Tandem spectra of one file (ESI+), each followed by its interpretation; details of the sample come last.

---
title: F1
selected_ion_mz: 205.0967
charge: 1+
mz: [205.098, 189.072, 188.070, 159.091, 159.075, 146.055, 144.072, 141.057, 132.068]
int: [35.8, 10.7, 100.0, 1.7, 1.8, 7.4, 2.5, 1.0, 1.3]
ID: Composition C11H13N2O2+; not identified further. Class: Indoles and derivatives. Eluted at 1.3 min.
Annotated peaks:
205.098 C11H13N2O2+ precursor
188.070 C11H10NO2+ loss of NH3

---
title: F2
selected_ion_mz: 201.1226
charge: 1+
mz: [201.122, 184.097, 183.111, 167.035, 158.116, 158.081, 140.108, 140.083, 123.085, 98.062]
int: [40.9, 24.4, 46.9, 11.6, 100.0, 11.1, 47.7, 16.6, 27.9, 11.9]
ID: C9H17N2O3+; most likely C9H16N2O3 as [M+H]+. No structure assigned. Eluted at 2.1 min.
Annotated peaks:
201.122 C9H17N2O3+ precursor
184.097 C9H14NO3+ loss of NH3
183.111 C9H15N2O2+ loss of H2O
158.116 C8H16NO2+ loss of HNCO
158.081 C7H12NO3+ loss of C2H5N
140.108 C8H14NO+ loss of CH3NO2

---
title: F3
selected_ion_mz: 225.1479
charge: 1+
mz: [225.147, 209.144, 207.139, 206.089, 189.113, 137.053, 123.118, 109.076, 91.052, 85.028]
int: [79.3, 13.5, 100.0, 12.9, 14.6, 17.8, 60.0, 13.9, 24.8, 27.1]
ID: Composition C13H21O3+; not identified further. Eluted at 2.3 min.
Annotated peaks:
225.147 C13H21O3+ precursor
207.139 C13H19O2+ loss of H2O
123.118 C9H15+
85.028 C4H5O2+

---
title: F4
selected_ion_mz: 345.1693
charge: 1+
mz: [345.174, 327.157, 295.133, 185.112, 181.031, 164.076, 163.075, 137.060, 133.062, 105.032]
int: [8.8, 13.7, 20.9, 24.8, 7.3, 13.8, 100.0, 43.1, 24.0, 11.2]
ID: Composition C20H25O5+; not identified further. Eluted at 3.0 min.
Annotated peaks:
345.174 C20H25O5+ precursor
327.157 C20H23O4+ loss of H2O
295.133 C19H19O3+ loss of CH6O2
163.075 C10H11O2+
137.060 C8H9O2+
Chance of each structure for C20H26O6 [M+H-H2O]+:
Secoisolariciresinol, COc1cc(CC(CO)C(CO)Cc2ccc(O)c(OC)c2)ccc1O 0.24
something else 0.76

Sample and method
Organism: Homo sapiens
MS platform: maXis
Run details: method: reverse phase C18, positive ESI, maXis II; extract: 80% methanol; treatment: decomposition of donor body outdoors; material: skin swab; clinical group: deceased
Dataset: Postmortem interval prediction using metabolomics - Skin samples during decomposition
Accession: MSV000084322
